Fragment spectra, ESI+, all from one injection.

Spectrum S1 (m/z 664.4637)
277.2162 100 C18H29O2+
133.0858 86
233.1924 55
664.4637 41 C34H66NO11+ (precursor)
89.0598 36 C4H9O2+
165.0912 32
647.4349 32 C34H63O11+ loss of NH3
177.1120 27
321.2446 20 C20H33O3+
221.1401 19
278.2194 18
147.0796 15
209.1168 12 C12H17O3+
648.4385 12
134.0905 11
121.0654 11 C8H9O+
259.2074 11 C18H27O+
234.1925 11
149.0975 10
622.0331 10
303.2327 9 C20H31O2+
191.1082 8
175.0956 7
178.1165 7
535.3214 7
113.1335 6 C8H17+
131.0696 6
87.0430 6
253.1445 5 C14H21O4+
515.3618 5
265.1662 5 C12H25O6+
235.1322 4 C14H19O3+
211.1357 4
322.2406 4
167.1061 4
309.1893 3
Call: Ion C34H66NO11+, likely [M+NH4]+ of C34H62O11; structure open. Observed at 531 s.
Chance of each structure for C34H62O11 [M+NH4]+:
- Oxtoxynol-10, CC(C)(C)CC(C)(C)c1ccc(OCCOCCOCCOCCOCCOCCOCCOCCOCCOCCO)cc1: 47%
- CCCCCCCCc1ccc(OCCOCCOCCOCCOCCOCCOCCOCCOCCOCCO)cc1: 9%
- CCCCCC(C)(C)c1ccc(OCCOCCOCCOCCOCCOCCOCCOCCOCCOCCO)cc1: 3%
- none of these: 41%

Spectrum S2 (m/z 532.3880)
277.2178 100 C18H29O2+
233.1923 74
133.0868 56
165.0917 47
121.0660 46 C8H9O+
403.2360 36
89.0602 29
515.3619 25 C28H51O8+ loss of NH3
177.1149 23
147.0814 19
209.1174 19 C12H17O3+
278.2224 12
234.1942 11
321.2477 10
516.3616 9
259.2102 8
191.1080 8 C12H15O2+
359.2070 7 C18H31O7+ loss of C10H23NO
404.2373 7
134.0900 7
163.1128 6 C11H15O+
315.1819 6 C16H27O6+
166.0981 5
135.0842 5
149.0967 5 C10H13O+
178.1178 5
122.0664 5
256.8212 5
80.9488 4
87.0463 4
253.1404 4
322.2467 4
517.3698 4
221.1400 4
282.2824 4
520.2543 3
Call: Ion formula C28H54NO8+; adduct and structure open. Class: Benzene and substituted derivatives. Observed at 532 s.

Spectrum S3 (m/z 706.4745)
277.2165 100 C18H29O2+
233.1892 75 C16H25O+
133.0859 64
121.0653 35 C8H9O+
165.0915 33
177.1121 27
89.0601 27 C4H9O2+
147.0811 25
278.2206 20
321.2413 16 C20H33O3+
209.1180 14 C12H17O3+
691.4597 14
87.0449 12 C4H7O2+
706.4719 11 C36H68NO12+ (precursor)
175.0980 11
131.0701 10
149.0942 10
259.2050 9 C18H27O+
234.1943 9
167.1062 8 C10H15O2+
191.0983 8
265.1650 8 C12H25O6+
103.0384 6 C4H7O3+
134.0895 6
163.1115 5 C11H15O+
235.1270 5
692.4645 5
113.1322 5 C8H17+
122.0679 5
93.0705 5 C7H9+
579.3347 5
275.2376 5 C19H31O+
193.1210 4
135.0801 4 C9H11O+
221.1380 4
211.1341 4 C12H19O3+
Call: Ion C36H68NO12+, likely [M+NH4]+ of C36H64O12; structure open. Observed at 542 s.
Chance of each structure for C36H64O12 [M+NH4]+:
- CCCCCCCCc1ccc(OCCOCCOCCOCCOCCOCCOCCOCCOCCOCCOC(C)=O)cc1: 20%
- CC(=O)OCCOCCOCCOCCOCCOCCOCCOCCOCCOCCOc1ccc(C(C)(C)CC(C)(C)C)cc1 (in silico): 13%
- none of these: 67%

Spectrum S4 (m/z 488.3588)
121.0652 100 C8H9O+
277.2162 83
233.1904 81 C16H25O+
359.2052 68 C18H31O7+ loss of C8H19N
133.0858 67
165.0922 39
209.1196 34 C15H15N+•
89.0599 27
278.2192 24
147.0797 23
177.1151 18
315.1811 14 C16H27O6+ loss of C10H23NO
316.1892 12
471.3363 12
134.0896 12
360.2093 11
321.2403 10
259.2082 10
271.1566 8
149.0926 8
234.1949 8
198.8592 6
164.1144 6
472.3379 6
159.1199 5
184.8905 5
96.9215 5
82.9430 5
145.0964 4
163.0785 4
191.1024 4
123.0779 4
166.0932 4
Call: Ion formula C26H50NO7+; adduct and structure open. Class: Benzene and substituted derivatives. Observed at 550 s.

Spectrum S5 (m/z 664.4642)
277.2156 100 C18H29O2+
133.0862 90
233.1905 68 C16H25O+
664.4651 43 C34H66NO11+ (precursor)
177.1132 43
89.0603 39 C4H9O2+
647.4345 37 C34H63O11+ loss of NH3
165.0910 33
278.2191 22
321.2433 18 C20H33O3+
121.0651 17 C8H9O+
648.4362 15
209.1178 13 C12H17O3+
259.2062 13 C18H27O+
535.3140 12 C26H47O11+ loss of C8H19N
221.1383 12
147.0825 12
622.0326 10
234.1919 8
149.0982 8
231.1775 7
87.0448 6 C4H7O2+
322.2480 6
178.1136 5
80.9475 5
649.4403 5
131.0693 5
167.1073 4 C10H15O2+
163.1134 4
175.0994 4
211.1361 4
148.0867 4
297.1690 4
275.2378 4
309.1896 4
303.2326 3
Call: Ion C34H66NO11+, likely [M+NH4]+ of C34H62O11; structure open. Observed at 560 s.
Chance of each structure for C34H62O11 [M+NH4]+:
- Oxtoxynol-10, CC(C)(C)CC(C)(C)c1ccc(OCCOCCOCCOCCOCCOCCOCCOCCOCCOCCO)cc1: 47%
- CCCCCCCCc1ccc(OCCOCCOCCOCCOCCOCCOCCOCCOCCOCCO)cc1: 9%
- CCCCCC(C)(C)c1ccc(OCCOCCOCCOCCOCCOCCOCCOCCOCCOCCO)cc1: 3%
- none of these: 41%

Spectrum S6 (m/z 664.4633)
133.0861 100
277.2160 94 C18H29O2+
233.1914 66 C16H25O+
177.1117 42
664.4625 41 C34H66NO11+ (precursor)
89.0604 36 C4H9O2+
647.4354 33 C34H63O11+ loss of NH3
121.0652 22 C8H9O+
278.2206 22
165.0910 22
147.0808 18
321.2441 15 C20H33O3+
622.0281 14
175.0969 14
535.3115 13 C26H47O11+ loss of C8H19N
221.1378 12
234.1927 11
209.1172 10 C12H17O3+
149.0957 9 C10H13O+
131.0698 8
134.0897 7
211.1343 7 C12H19O3+
259.2056 7 C18H27O+
648.4380 7
87.0451 6 C4H7O2+
193.1242 5
649.4467 4
167.1077 4 C10H15O2+
265.1634 4
235.1338 4
231.1767 4
536.3160 4
113.1348 3
623.0197 3
222.1405 3
191.1078 3
Call: Ion C34H66NO11+, likely [M+NH4]+ of C34H62O11; structure open. Observed at 562 s.
Chance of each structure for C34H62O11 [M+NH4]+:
- Oxtoxynol-10, CC(C)(C)CC(C)(C)c1ccc(OCCOCCOCCOCCOCCOCCOCCOCCOCCOCCO)cc1: 47%
- CCCCCCCCc1ccc(OCCOCCOCCOCCOCCOCCOCCOCCOCCOCCO)cc1: 9%
- CCCCCC(C)(C)c1ccc(OCCOCCOCCOCCOCCOCCOCCOCCOCCOCCO)cc1: 3%
- none of these: 41%

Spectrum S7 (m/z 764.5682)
764.5668 100 C44H78NO9+ (precursor)
277.2167 92 C18H29O2+
233.1900 43 C16H25O+
165.0910 31
209.1171 16 C12H17O3+
321.2431 15 C20H33O3+
278.2208 14
147.0808 11
121.0652 10 C8H9O+
133.0857 10
259.2055 7 C18H27O+
191.1055 5
523.2927 5 C28H43O9+
234.1960 5
303.2304 5
149.0953 5
131.0710 4
255.1589 4 C14H23O4+
211.1308 4
167.1069 3
175.1013 3
177.1162 3
166.0939 3
256.8206 2
235.1352 2
388.7102 2
322.2473 2
254.8260 2
89.0599 2
275.2370 2
279.2249 2
87.0442 2
297.1700 2
707.1652 2
253.1474 2
279.1573 2
Call: Ion C44H78NO9+, likely [M+NH4]+ of C44H74O9; structure open. Observed at 575 s.
Chance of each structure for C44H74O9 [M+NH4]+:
- CCCCCCCCc1ccc(OCCOCCOCCOCCOCCOCCOCCOCCOc2ccc(CCCCCCCC)cc2)cc1: 9%
- CC(C)(C)CC(C)(C)c1ccc(OCCOCCOCCOCCOCCOCCOCCOCCOc2ccc(C(C)(C)CC(C)(C)C)cc2)cc1 (in silico): 7%
- none of these: 84%

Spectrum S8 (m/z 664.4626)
277.2177 100 C18H29O2+
133.0857 80
233.1898 70 C16H25O+
664.4627 51 C34H66NO11+ (precursor)
227.2003 50 C14H27O2+
177.1127 48
89.0601 39 C4H9O2+
647.4365 37 C34H63O11+ loss of NH3
165.0915 29
278.2204 18
321.2432 17 C20H33O3+
121.0647 17 C8H9O+
147.0815 16
234.1935 16
648.4432 14
622.0264 13
535.3091 13
209.1175 12 C12H17O3+
221.1390 11
149.0942 9
193.1224 8 C12H17O2+
259.2070 8 C18H27O+
175.0955 8
134.0882 7
131.0705 7
191.1091 7
167.1053 6
178.1188 6
235.1330 6 C14H19O3+
536.3161 6
649.4359 5
322.2437 5
255.1602 4 C14H23O4+
603.4122 4
163.1109 4
316.1889 4
Call: Ion C34H66NO11+, likely [M+NH4]+ of C34H62O11; structure open. Observed at 592 s.
Chance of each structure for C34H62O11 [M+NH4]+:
- Oxtoxynol-10, CC(C)(C)CC(C)(C)c1ccc(OCCOCCOCCOCCOCCOCCOCCOCCOCCOCCO)cc1: 47%
- CCCCCCCCc1ccc(OCCOCCOCCOCCOCCOCCOCCOCCOCCOCCO)cc1: 9%
- CCCCCC(C)(C)c1ccc(OCCOCCOCCOCCOCCOCCOCCOCCOCCOCCO)cc1: 3%
- none of these: 41%

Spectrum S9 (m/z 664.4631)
277.2173 100 C18H29O2+
133.0857 82
233.1899 70 C16H25O+
664.4620 56 C34H66NO11+ (precursor)
177.1135 53
647.4368 52 C34H63O11+ loss of NH3
89.0601 41 C4H9O2+
278.2198 32
147.0803 31
165.0917 30
234.1930 22
321.2414 21 C20H33O3+
209.1174 19 C12H17O3+
535.3104 18 C26H47O11+ loss of C8H19N
259.2059 18 C18H27O+
622.0296 15
121.0640 15
227.2009 14 C14H27O2+
265.1642 11 C12H25O6+
211.1327 11 C12H19O3+
648.4381 10
134.0890 10
221.1396 9
191.1065 9 C12H15O2+
175.0968 8
131.0701 8
275.2354 8
149.0979 7
309.1963 6
649.4418 6
253.1446 5 C14H21O4+
255.1577 5
167.1045 5
122.0680 5
87.0435 4 C4H7O2+
322.2469 4
Call: Ion C34H66NO11+, likely [M+NH4]+ of C34H62O11; structure open. Observed at 594 s.
Chance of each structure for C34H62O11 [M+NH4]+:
- Oxtoxynol-10, CC(C)(C)CC(C)(C)c1ccc(OCCOCCOCCOCCOCCOCCOCCOCCOCCOCCO)cc1: 47%
- CCCCCCCCc1ccc(OCCOCCOCCOCCOCCOCCOCCOCCOCCOCCO)cc1: 9%
- CCCCCC(C)(C)c1ccc(OCCOCCOCCOCCOCCOCCOCCOCCOCCOCCO)cc1: 3%
- none of these: 41%

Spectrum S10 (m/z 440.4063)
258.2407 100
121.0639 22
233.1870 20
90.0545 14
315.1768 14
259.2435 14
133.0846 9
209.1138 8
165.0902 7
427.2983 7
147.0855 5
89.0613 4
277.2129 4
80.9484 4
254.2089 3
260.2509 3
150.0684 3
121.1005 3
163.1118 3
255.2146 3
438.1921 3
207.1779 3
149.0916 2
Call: Unknown. Observed at 609 s.

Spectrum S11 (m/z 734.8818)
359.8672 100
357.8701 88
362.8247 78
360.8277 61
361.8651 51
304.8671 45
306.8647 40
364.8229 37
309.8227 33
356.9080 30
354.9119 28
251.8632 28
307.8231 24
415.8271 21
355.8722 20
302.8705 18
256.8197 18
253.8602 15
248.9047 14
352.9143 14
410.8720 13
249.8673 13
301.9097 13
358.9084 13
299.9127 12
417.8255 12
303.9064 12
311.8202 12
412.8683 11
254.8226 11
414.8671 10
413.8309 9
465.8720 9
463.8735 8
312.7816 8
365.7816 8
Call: Unknown. Observed at 712 s.

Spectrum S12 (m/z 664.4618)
277.2156 100 C18H29O2+
133.0859 94
233.1886 67
664.4619 42 C34H66NO11+ (precursor)
177.1125 42
647.4362 38 C34H63O11+ loss of NH3
89.0597 37 C4H9O2+
165.0917 32
147.0802 26
121.0648 22 C8H9O+
278.2159 17
234.1936 15
648.4420 14
321.2433 14 C20H33O3+
535.3118 11 C26H47O11+ loss of C8H19N
134.0893 9
209.1153 9
175.0971 9
87.0436 9 C4H7O2+
259.2053 8 C18H27O+
235.1328 8 C14H19O3+
191.1049 7
221.1385 7
303.2340 6 C20H31O2+
211.1346 6
149.0965 5 C10H13O+
265.1611 5
178.1138 5
309.1906 5 C14H29O7+
495.2692 5
131.0701 4
193.1212 4
649.4377 4
353.2154 4
322.2449 4
253.1434 4
Call: Ion C34H66NO11+, likely [M+NH4]+ of C34H62O11; structure open. Observed at 720 s.
Chance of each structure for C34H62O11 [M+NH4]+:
- Oxtoxynol-10, CC(C)(C)CC(C)(C)c1ccc(OCCOCCOCCOCCOCCOCCOCCOCCOCCOCCO)cc1: 47%
- CCCCCCCCc1ccc(OCCOCCOCCOCCOCCOCCOCCOCCOCCOCCO)cc1: 9%
- CCCCCC(C)(C)c1ccc(OCCOCCOCCOCCOCCOCCOCCOCCOCCOCCO)cc1: 3%
- none of these: 41%

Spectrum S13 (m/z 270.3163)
270.3156 100 C18H40N+ (precursor)
186.2215 39 C12H28N+ loss of C6H12
226.2530 6 C15H32N+ loss of C3H8
187.2253 5
102.1277 3 C6H16N+ loss of C12H24
230.1404 2
184.2054 2 C12H26N+ loss of C6H14
148.0866 2
227.2524 1
83.0850 1
189.1116 1
156.1754 1
85.1003 1
Call: Ion formula C18H40N+; adduct and structure open. Class: Organonitrogen compounds. Observed at 728 s.

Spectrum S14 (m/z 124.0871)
124.0870 100 C6H10N3+ (precursor)
83.0606 31 C4H7N2+ loss of C2H3N
107.0600 18 C6H7N2+ loss of NH3
122.0963 8
106.0659 4
80.0505 3 C5H6N+ loss of CH4N2
121.0903 3
84.0639 3
108.0598 3
94.0627 3
92.0382 2
Call: Ion formula C6H10N3+; adduct and structure open. May be an in-source fragment. Observed at 729 s.

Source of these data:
MS platform: maXis
Run details: run type: blank; method: C18 RP-UHPLC, Bruker maXis Impact
Study: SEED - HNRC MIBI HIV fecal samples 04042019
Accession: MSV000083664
